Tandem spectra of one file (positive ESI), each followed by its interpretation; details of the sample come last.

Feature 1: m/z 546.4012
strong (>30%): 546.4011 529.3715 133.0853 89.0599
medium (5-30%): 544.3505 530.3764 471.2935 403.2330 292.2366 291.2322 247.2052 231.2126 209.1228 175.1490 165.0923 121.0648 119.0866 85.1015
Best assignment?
Composition C29H56NO8+; not identified further. tR 6.4 min.
Ranked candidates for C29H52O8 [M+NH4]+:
CCCCCCCCCc1ccc(OCCOCCOCCOCCOCCOCCOCCO)cc1, p=38%
CC(C)CCCCCCc1ccc(OCCOCCOCCOCCOCCOCCOCCO)cc1, p=6%
none of these, p=56%
Fragment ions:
546.4011 = precursor
529.3715 = C29H53O8+ (loss of NH3)
403.2330 = C20H35O8+ (loss of C9H21N)
291.2322 = C19H31O2+
247.2052 = C17H27O+
121.0648 = C8H9O+
85.1015 = C6H13+

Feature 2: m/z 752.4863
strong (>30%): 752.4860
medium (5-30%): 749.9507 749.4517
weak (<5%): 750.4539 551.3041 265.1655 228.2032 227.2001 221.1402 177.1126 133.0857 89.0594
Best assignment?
No annotation. tR 6.2 min.

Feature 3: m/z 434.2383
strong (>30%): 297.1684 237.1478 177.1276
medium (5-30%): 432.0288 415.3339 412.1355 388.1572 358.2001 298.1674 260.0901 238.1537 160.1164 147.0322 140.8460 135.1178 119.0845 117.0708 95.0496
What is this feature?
Ion C20H36NO9+, likely [M+NH4]+ of C20H32O9; structure open. tR 4.5 min.
Fragment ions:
297.1684 = C16H25O5+ (loss of C4H11NO4)
237.1478 = C14H21O3+ (loss of C6H15NO6)
177.1276 = C12H17O+
119.0845 = C9H11+
95.0496 = C6H7O+

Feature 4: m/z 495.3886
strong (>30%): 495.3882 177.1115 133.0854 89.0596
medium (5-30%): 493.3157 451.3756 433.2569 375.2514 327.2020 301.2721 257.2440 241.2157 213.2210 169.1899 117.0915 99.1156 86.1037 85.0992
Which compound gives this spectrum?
Ion C26H55O8+, likely [M+H]+ of C26H54O8; structure open. tR 6.6 min.
Ranked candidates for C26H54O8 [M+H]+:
Dodecylheptaglycol, CCCCCCCCCCCCOCCOCCOCCOCCOCCOCCOCCO, p=48%
none of these, p=52%
Fragment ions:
495.3882 = precursor
327.2020 = C14H31O8+ (loss of C12H24)
301.2721 = C18H37O3+ (loss of C8H18O5)
241.2157 = C15H29O2+
213.2210 = C14H29O+
117.0915 = C6H13O2+
89.0596 = C4H9O2+

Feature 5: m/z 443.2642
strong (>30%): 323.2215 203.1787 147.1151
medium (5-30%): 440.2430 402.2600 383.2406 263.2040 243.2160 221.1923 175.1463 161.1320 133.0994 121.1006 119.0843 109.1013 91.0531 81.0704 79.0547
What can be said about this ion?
Ion C23H39O8+, likely [M+H]+ of C23H38O8; structure open. tR 5.8 min.
Fragment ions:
383.2406 = C21H35O6+ (loss of C2H4O2)
323.2215 = C19H31O4+ (loss of C4H8O4)
203.1787 = C15H23+
161.1320 = C12H17+
121.1006 = C9H13+
119.0843 = C9H11+
109.1013 = C8H13+
91.0531 = C7H7+
81.0704 = C6H9+
79.0547 = C6H7+

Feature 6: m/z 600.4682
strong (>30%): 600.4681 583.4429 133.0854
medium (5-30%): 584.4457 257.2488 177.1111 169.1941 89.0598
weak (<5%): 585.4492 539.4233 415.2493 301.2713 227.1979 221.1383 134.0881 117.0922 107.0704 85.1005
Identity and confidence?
[M+NH4]+ of C30H62O10. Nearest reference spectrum Polidocanol, CCCCCCCCCCCCOCCOCCOCCOCCOCCOCCOCCOCCOCCO; the fit is partial, so an isomer is as likely. Chain, branch and double-bond positions are not determined. tR 6.5 min.
Fragment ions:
600.4681 = precursor
583.4429 = C30H63O10+ (loss of NH3)
301.2713 = C18H37O3+
221.1383 = C10H21O5+
169.1941 = C12H25+
107.0704 = C4H11O3+
89.0598 = C4H9O2+
85.1005 = C6H13+

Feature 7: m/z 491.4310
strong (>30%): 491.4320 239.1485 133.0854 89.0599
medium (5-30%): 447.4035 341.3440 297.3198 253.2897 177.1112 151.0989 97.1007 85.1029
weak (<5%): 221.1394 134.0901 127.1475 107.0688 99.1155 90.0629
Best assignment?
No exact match. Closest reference: Laureth-5, CCCCCCCCCCCCOCCOCCOCCOCCOCCO ([M+H]+ 407.3367), shifted by +84.0939 (+C6H12). (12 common, 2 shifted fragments) Likely C28H58O6, observed as [M+H]+. Suggests C6H12 more (longer chain). The link is tentative. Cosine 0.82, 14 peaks. tR 8.5 min.
Fragment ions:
491.4320 = precursor
253.2897 = C18H37+
239.1485 = C10H23O6+
127.1475 = C9H19+
97.1007 = C7H13+

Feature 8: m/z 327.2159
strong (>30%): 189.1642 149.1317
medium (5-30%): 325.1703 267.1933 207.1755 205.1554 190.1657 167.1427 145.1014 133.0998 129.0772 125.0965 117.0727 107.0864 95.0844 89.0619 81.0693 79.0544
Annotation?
Ion C18H31O5+, likely [M+H]+ of C18H30O5; structure open. tR 5.2 min.
Fragment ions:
267.1933 = C16H27O3+ (loss of C2H4O2)
189.1642 = C14H21+ (loss of C4H10O5)
167.1427 = C11H19O+ (loss of C7H12O4)
149.1317 = C11H17+ (loss of C7H14O5)
145.1014 = C11H13+ (loss of C7H18O5)
125.0965 = C8H13O+
95.0844 = C7H11+
81.0693 = C6H9+
79.0544 = C6H7+

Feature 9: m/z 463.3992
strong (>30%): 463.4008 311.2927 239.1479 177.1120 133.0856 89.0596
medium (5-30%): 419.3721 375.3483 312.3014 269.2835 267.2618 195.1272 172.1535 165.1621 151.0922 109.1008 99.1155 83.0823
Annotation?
Ion C26H55O6+, likely [M+H]+ of C26H54O6; structure open. tR 7.9 min.
Ranked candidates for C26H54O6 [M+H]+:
2-[2-[2-[2-(2-hexadecoxyethoxy)ethoxy]ethoxy]ethoxy]ethanol, CCCCCCCCCCCCCCCCOCCOCCOCCOCCOCCO, p=52%
none of these, p=48%
Fragment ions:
463.4008 = precursor
419.3721 = C24H51O5+ (loss of C2H4O)
375.3483 = C22H47O4+ (loss of C4H8O2)
269.2835 = C18H37O+ (loss of C8H18O5)
239.1479 = C10H23O6+
109.1008 = C8H13+

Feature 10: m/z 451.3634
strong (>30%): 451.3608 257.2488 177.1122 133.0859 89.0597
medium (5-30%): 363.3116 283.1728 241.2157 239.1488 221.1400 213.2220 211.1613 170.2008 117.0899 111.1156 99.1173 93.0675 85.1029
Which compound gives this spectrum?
Ion C24H51O7+, likely [M+H]+ of C24H50O7; structure open. tR 6.6 min.
Ranked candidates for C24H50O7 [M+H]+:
Hexaethylene glycol monododecyl ether, CCCCCCCCCCCCOCCOCCOCCOCCOCCOCCO, p=46%
none of these, p=54%
Fragment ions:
451.3608 = precursor
363.3116 = C20H43O5+ (loss of C4H8O2)
241.2157 = C15H29O2+
239.1488 = C10H23O6+
213.2220 = C14H29O+
117.0899 = C6H13O2+
99.1173 = C7H15+

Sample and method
Organism or sample type: Homo sapiens
MS platform: maXis impact HD
Preparation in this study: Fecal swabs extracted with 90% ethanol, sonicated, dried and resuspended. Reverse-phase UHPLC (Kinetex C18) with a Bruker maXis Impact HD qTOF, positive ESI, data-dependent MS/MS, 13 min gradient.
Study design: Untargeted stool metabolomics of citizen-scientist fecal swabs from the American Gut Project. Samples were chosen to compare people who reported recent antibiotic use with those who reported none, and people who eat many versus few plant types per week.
Material: stool (fecal swab)
Method: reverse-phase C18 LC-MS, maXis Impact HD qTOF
Extract: 90% ethanol-water
Project: American Gut Phase 1 - Metabolomics
